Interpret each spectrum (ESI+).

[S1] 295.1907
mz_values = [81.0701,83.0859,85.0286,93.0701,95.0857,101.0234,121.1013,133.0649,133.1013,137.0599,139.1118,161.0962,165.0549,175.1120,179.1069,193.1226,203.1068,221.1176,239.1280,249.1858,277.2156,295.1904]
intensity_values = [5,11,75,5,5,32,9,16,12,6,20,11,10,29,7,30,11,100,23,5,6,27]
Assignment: Fragment formulas: 221.1176 C13H17O3+, 85.0286 C4H5O2+. Ion formula C17H27O4+; adduct and structure open. Retention time: 4.4 min.

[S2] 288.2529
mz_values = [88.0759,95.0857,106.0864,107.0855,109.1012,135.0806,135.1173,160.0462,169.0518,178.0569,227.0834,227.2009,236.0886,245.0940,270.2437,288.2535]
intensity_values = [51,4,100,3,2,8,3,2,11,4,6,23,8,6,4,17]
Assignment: Fragments: 270.2437 C16H32NO2+, 227.2009 C14H27O2+, 109.1012 C8H13+, 106.0864 C4H12NO2+, 95.0857 C7H11+, 88.0759 C4H10NO+. Tentative: Lauryl diethanolamide (C16H33NO3, [M+H]+), CCCCCCCCCCCC(=O)N(CCO)CCO, or a close isomer. Chain, branch and double-bond positions are not determined. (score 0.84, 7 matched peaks). Retention time: 4.4 min.

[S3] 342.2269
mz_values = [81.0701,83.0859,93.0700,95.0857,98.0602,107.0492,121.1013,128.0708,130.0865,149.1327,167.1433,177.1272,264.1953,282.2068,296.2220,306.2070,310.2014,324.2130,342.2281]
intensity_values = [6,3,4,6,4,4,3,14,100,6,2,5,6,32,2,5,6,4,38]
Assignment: Main product ions: 282.2068 C16H28NO3+, 130.0865 C6H12NO2+. Ion formula C18H32NO5+; adduct and structure open. Retention time: 4.5 min.

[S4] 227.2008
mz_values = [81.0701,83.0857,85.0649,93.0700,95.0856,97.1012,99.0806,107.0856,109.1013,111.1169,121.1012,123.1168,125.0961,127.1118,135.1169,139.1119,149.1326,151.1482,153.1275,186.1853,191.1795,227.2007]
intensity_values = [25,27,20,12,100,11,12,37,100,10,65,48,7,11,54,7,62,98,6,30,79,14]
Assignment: Ion formula C14H27O2+; adduct and structure open. Retention time: 4.5 min.

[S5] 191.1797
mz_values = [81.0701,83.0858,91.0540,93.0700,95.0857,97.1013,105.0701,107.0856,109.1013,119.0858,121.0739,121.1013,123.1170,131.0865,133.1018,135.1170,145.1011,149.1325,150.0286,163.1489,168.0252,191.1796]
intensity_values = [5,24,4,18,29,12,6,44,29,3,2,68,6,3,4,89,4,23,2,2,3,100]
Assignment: Ion formula C14H23+; adduct and structure open. Co-elutes with S4, which gives this ion as a fragment: possibly formed in the source. Retention time: 4.5 min.

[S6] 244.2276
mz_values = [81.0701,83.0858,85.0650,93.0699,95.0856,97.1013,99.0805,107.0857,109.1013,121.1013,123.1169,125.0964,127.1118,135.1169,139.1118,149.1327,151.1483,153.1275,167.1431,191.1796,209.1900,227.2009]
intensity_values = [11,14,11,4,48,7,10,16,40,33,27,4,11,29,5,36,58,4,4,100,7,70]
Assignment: Fragment formulas: 227.2009 C14H27O2+, 191.1796 C14H23+. Ion formula C14H30NO2+; adduct and structure open. Retention time: 4.5 min.

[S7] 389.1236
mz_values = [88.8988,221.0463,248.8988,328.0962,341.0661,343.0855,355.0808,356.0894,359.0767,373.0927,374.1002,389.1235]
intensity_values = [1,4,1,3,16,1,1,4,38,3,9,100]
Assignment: Main product ions: 373.0927 C19H17O8+, 359.0767 C18H15O8+, 341.0661 C18H13O7+. 5-Demethylnobiletin, C20H20O8, [M+H]+, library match (level 2). SMILES COc1c(OC)c(OC)c2oc(-c3ccc(OC)c(OC)c3)cc(=O)c2c1O. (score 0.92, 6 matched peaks). Retention time: 4.5 min.

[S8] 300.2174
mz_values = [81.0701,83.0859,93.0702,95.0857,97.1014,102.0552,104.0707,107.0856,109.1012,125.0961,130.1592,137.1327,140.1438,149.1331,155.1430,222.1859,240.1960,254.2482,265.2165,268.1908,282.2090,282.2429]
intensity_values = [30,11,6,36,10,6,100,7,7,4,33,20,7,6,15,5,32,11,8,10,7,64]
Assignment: Main product ions: 240.1960 C14H26NO2+, 137.1327 C10H17+, 130.1592 C8H20N+, 104.0707 C4H10NO2+, 95.0857 C7H11+, 81.0701 C6H9+. Likely formula C16H29NO4 ([M+H]+, ion C16H30NO4+). Retention time: 4.5 min.
Structure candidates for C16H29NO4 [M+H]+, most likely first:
  methyl 2-[[(E)-3-hydroxydodec-5-enoyl]amino]propanoate, CCCCCCC=CCC(O)CC(=O)NC(C)C(=O)OC 25%
  something else 75%

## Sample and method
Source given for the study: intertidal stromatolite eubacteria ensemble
Mass spectrometer: Q Exactive
Preparation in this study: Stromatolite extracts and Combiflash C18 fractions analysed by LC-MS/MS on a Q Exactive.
Sample: setting: intertidal pool
Study: South African Stromatolites 03/18 Scoenmakerskop
MassIVE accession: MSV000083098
